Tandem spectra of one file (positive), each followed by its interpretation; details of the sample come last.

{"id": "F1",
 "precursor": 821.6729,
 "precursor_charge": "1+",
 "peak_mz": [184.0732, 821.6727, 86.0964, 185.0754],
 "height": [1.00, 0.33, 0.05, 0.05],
 "ion": ["C5H15NO4P+", "C45H94N2O8P+ (precursor)", "C5H12N+", ""]}
ID: Ion formula C45H94N2O8P+; adduct and structure open. Likely class: Glycerophospholipids. Eluted at 7.8 min.

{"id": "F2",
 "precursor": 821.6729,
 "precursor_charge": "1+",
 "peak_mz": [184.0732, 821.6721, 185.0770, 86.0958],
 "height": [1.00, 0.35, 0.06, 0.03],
 "ion": ["C5H15NO4P+", "C45H94N2O8P+ (precursor)", "", ""]}
ID: Ion formula C45H94N2O8P+; adduct and structure open. Likely class: Glycerophospholipids. Eluted at 7.9 min.

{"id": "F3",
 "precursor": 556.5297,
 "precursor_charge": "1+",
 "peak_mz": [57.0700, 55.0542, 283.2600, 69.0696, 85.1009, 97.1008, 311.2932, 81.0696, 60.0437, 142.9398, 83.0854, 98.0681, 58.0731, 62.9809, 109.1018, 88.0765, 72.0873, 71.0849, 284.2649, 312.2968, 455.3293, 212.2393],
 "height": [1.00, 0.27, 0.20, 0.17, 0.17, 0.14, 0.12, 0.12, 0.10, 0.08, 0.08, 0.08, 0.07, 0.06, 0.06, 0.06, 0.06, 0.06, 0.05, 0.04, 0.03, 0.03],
 "ion": ["C4H9+", "C4H7+", "", "C5H9+", "C6H13+", "C7H13+", "C20H39O2+", "C6H9+", "", "", "C6H11+", "", "", "", "C8H13+", "", "", "C5H11+", "", "", "", ""]}
ID: C34H70NO4+; most likely C34H66O4 as [M+NH4]+. No structure assigned. Eluted at 8.0 min.
Possible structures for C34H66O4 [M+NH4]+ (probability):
2-hexadecanoyloxyethyl hexadecanoate, CCCCCCCCCCCCCCCC(=O)OCCOC(=O)CCCCCCCCCCCCCCC, p=0.11
something else, p=0.89

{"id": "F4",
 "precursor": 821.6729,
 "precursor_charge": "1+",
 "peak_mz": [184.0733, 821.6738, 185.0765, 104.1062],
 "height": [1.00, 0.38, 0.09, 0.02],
 "ion": ["C5H15NO4P+", "C45H94N2O8P+ (precursor)", "", ""]}
ID: Ion formula C45H94N2O8P+; adduct and structure open. Likely class: Glycerophospholipids. Eluted at 8.0 min.

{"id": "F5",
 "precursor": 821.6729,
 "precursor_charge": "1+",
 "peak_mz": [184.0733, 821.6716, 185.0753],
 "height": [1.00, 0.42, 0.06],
 "ion": ["C5H15NO4P+", "C45H94N2O8P+ (precursor)", ""]}
ID: Ion formula C45H94N2O8P+; adduct and structure open. Likely class: Glycerophospholipids. Eluted at 8.1 min.

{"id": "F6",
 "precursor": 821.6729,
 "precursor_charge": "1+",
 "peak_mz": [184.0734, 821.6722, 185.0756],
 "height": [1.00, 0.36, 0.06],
 "ion": ["C5H15NO4P+", "C45H94N2O8P+ (precursor)", ""]}
ID: Ion formula C45H94N2O8P+; adduct and structure open. Likely class: Glycerophospholipids. Eluted at 8.2 min.

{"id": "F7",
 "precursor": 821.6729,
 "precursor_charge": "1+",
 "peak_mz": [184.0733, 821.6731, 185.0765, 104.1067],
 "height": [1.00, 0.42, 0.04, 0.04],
 "ion": ["C5H15NO4P+", "C45H94N2O8P+ (precursor)", "", ""]}
ID: Ion formula C45H94N2O8P+; adduct and structure open. Likely class: Glycerophospholipids. Eluted at 8.4 min.

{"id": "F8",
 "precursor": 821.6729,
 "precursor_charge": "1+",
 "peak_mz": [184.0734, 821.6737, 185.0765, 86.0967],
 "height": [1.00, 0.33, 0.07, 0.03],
 "ion": ["C5H15NO4P+", "C45H94N2O8P+ (precursor)", "", ""]}
ID: Ion formula C45H94N2O8P+; adduct and structure open. Likely class: Glycerophospholipids. Eluted at 8.6 min.

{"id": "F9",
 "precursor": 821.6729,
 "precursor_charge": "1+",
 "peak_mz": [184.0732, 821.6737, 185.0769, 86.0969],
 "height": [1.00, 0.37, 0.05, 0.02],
 "ion": ["C5H15NO4P+", "C45H94N2O8P+ (precursor)", "", ""]}
ID: Ion formula C45H94N2O8P+; adduct and structure open. Likely class: Glycerophospholipids. Eluted at 8.6 min.

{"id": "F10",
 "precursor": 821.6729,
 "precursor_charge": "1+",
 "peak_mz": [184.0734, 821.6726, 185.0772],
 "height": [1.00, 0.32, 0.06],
 "ion": ["C5H15NO4P+", "C45H94N2O8P+ (precursor)", ""]}
ID: Ion formula C45H94N2O8P+; adduct and structure open. Likely class: Glycerophospholipids. Eluted at 8.7 min.

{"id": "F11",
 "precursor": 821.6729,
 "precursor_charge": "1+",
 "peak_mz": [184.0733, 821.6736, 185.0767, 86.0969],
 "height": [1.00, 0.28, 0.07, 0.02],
 "ion": ["C5H15NO4P+", "C45H94N2O8P+ (precursor)", "", ""]}
ID: Ion formula C45H94N2O8P+; adduct and structure open. Likely class: Glycerophospholipids. Eluted at 8.7 min.

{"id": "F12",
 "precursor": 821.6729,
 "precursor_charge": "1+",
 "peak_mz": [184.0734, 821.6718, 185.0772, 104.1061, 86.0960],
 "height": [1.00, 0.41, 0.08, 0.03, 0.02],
 "ion": ["C5H15NO4P+", "C45H94N2O8P+ (precursor)", "", "", ""]}
ID: Ion formula C45H94N2O8P+; adduct and structure open. Likely class: Glycerophospholipids. Eluted at 8.7 min.

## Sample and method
Species: Tunicata
MS platform: 6545 Q-TOF LC/MS
Preparation in this study: Tunicate extracts, some SPE fractions, analysed on an Agilent 6545 Q-TOF LC/MS.
Method: Agilent 6545 Q-TOF LC/MS
Material: tunicate
Study: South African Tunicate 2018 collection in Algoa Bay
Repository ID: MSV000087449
